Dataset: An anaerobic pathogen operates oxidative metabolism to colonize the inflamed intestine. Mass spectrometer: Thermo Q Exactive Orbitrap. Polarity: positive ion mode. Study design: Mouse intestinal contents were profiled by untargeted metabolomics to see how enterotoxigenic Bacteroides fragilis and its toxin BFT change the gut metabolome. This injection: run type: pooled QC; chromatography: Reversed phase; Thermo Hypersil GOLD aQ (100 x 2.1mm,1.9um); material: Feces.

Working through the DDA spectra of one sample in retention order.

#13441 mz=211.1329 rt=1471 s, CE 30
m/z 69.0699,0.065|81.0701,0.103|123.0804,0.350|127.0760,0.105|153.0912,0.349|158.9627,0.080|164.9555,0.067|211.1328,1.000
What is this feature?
The ion is C12H19O3+.
Annotated peaks: m/z 69.0699 C5H9+; m/z 81.0701 C6H9+; m/z 123.0804 C8H11O+ loss of C4H8O2; m/z 127.0760 C7H11O2+ loss of C5H8O; m/z 153.0912 C9H13O2+ loss of C3H6O; m/z 211.1328 precursor

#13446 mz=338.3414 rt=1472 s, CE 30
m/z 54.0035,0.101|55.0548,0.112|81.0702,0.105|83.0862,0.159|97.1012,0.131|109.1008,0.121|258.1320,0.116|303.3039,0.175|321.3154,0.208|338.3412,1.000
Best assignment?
The ion is C22H44NO+.
Annotated peaks: m/z 55.0548 C4H7+; m/z 81.0702 C6H9+; m/z 83.0862 C6H11+; m/z 97.1012 C7H13+; m/z 109.1008 C8H13+; m/z 321.3154 C22H41O+ loss of NH3; m/z 338.3412 precursor

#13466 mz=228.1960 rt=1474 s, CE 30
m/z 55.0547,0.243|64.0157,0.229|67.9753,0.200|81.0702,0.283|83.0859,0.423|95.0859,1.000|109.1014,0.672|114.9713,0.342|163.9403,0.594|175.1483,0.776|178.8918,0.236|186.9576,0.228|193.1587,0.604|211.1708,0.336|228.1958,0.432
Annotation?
The ion is C13H26NO2+.
Annotated peaks: m/z 55.0547 C4H7+; m/z 81.0702 C6H9+; m/z 83.0859 C6H11+; m/z 95.0859 C7H11+; m/z 109.1014 C8H13+; m/z 175.1483 C13H19+ loss of 2 H2O + NH3; m/z 193.1587 C13H21O+ loss of H2O + NH3; m/z 228.1958 precursor

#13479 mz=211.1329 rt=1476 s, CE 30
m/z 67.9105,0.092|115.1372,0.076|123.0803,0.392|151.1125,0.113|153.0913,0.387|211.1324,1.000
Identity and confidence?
The ion is C12H19O3+.
Chance of each structure for C12H18O3 [M+H]+: 5,5-dimethyl-2-(3-oxobutyl)cyclohexane-1,3-dione, CC(=O)CCC1C(=O)CC(C)(C)CC1=O: 8%; C=CCC1CC(=O)CC2OC(C)(C)OC12: 6%; C=CC(=C)C1(C(C)=O)COC(C)(C)OC1: 3%; something else: 83%
Annotated peaks: m/z 123.0803 C8H11O+ loss of C4H8O2; m/z 151.1125 C10H15O+ loss of C2H4O2; m/z 153.0913 C9H13O2+ loss of C3H6O; m/z 211.1324 precursor

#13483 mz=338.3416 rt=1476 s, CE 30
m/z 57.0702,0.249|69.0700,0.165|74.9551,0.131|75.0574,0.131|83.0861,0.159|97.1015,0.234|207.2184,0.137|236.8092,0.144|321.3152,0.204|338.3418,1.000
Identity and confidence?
The ion is C22H44NO+.
Annotated peaks: m/z 57.0702 C4H9+; m/z 69.0700 C5H9+; m/z 83.0861 C6H11+; m/z 97.1015 C7H13+; m/z 321.3152 C22H41O+ loss of NH3; m/z 338.3418 precursor

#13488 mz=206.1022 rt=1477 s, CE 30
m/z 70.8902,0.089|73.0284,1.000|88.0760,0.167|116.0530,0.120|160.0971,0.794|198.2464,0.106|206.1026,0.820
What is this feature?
C8H16NO5+; most likely C8H15NO5 as [M+H]+. No structure assigned. Class: Carboxylic acids and derivatives.
Chance of each structure for C8H15NO5 [M+H]+: O=COCCN(CCO)CCOC=O (in silico): 12%; something else: 88%
Annotated peaks: m/z 73.0284 C3H5O2+; m/z 88.0760 C4H10NO+; m/z 160.0971 C7H14NO3+ loss of CH2O2; m/z 206.1026 precursor

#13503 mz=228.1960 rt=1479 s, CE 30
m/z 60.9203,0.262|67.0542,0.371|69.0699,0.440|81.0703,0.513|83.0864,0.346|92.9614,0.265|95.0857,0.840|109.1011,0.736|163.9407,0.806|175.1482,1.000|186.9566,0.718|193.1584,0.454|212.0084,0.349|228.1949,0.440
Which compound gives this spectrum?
The ion is C13H26NO2+.
Annotated peaks: m/z 67.0542 C5H7+; m/z 69.0699 C5H9+; m/z 81.0703 C6H9+; m/z 83.0864 C6H11+; m/z 95.0857 C7H11+; m/z 109.1011 C8H13+; m/z 175.1482 C13H19+ loss of 2 H2O + NH3; m/z 193.1584 C13H21O+ loss of H2O + NH3; m/z 228.1949 precursor

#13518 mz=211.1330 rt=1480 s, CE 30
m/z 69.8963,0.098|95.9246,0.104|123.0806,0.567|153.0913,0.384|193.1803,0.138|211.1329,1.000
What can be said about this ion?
The ion is C12H19O3+.
Chance of each structure for C12H18O3 [M+H]+: C=CCOCC1C2CCC3(OCCO3)C21: 14%; CCC1C2=C(CCCC2=O)OC(O)C1C: 7%; something else: 79%
Annotated peaks: m/z 123.0806 C8H11O+ loss of C4H8O2; m/z 153.0913 C9H13O2+ loss of C3H6O; m/z 211.1329 precursor

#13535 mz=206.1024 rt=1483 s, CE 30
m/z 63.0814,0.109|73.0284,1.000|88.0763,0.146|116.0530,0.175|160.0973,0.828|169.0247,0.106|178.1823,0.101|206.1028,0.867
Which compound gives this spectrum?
C8H16NO5+; most likely C8H15NO5 as [M+H]+. No structure assigned. Class: Carboxylic acids and derivatives.
Chance of each structure for C8H15NO5 [M+H]+: O=COCCN(CCO)CCOC=O (in silico): 12%; something else: 88%
Annotated peaks: m/z 73.0284 C3H5O2+; m/z 88.0763 C4H10NO+; m/z 160.0973 C7H14NO3+ loss of CH2O2; m/z 206.1028 precursor

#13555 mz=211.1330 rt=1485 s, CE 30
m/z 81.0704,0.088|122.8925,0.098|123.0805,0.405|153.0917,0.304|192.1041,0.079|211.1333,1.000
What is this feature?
The ion is C12H19O3+.
Chance of each structure for C12H18O3 [M+H]+: C=CCOCC1C2CCC3(OCCO3)C21: 14%; 4-(4-acetylcyclohex-3-en-1-yl)oxybutanal, CC(=O)C1=CCC(OCCCC=O)CC1: 5%; 1-(2,2,5-trimethyl-1,3-dioxan-5-yl)pent-2-yn-1-one, CCC#CC(=O)C1(C)COC(C)(C)OC1: 4%; something else: 77%
Annotated peaks: m/z 81.0704 C6H9+; m/z 123.0805 C8H11O+ loss of C4H8O2; m/z 153.0917 C9H13O2+ loss of C3H6O; m/z 211.1333 precursor

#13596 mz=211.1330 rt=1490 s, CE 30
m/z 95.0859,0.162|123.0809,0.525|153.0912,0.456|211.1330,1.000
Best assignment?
The ion is C12H19O3+.
Annotated peaks: m/z 95.0859 C7H11+; m/z 123.0809 C8H11O+ loss of C4H8O2; m/z 153.0912 C9H13O2+ loss of C3H6O; m/z 211.1330 precursor

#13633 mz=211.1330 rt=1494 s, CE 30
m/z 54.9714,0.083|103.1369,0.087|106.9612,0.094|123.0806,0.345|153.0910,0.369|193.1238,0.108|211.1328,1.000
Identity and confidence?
The ion is C12H19O3+.
Chance of each structure for C12H18O3 [M+H]+: CC1(C)CC(=O)C2=C(C1)OC(C)(CO)C2: 20%; 5,5-dimethyl-2-(3-oxobutyl)cyclohexane-1,3-dione, CC(=O)CCC1C(=O)CC(C)(C)CC1=O: 8%; something else: 72%
Annotated peaks: m/z 123.0806 C8H11O+ loss of C4H8O2; m/z 153.0910 C9H13O2+ loss of C3H6O; m/z 211.1328 precursor

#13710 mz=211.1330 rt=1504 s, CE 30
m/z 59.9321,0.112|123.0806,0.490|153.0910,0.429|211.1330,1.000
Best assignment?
The ion is C12H19O3+.
Annotated peaks: m/z 123.0806 C8H11O+ loss of C4H8O2; m/z 153.0910 C9H13O2+ loss of C3H6O; m/z 211.1330 precursor

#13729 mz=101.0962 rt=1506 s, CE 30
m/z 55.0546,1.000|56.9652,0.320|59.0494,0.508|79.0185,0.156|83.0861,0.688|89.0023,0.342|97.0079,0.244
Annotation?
The ion is C6H13O+.
Annotated peaks: m/z 55.0546 C4H7+ loss of C2H6O; m/z 59.0494 C3H7O+ loss of C3H6; m/z 83.0861 C6H11+ loss of H2O
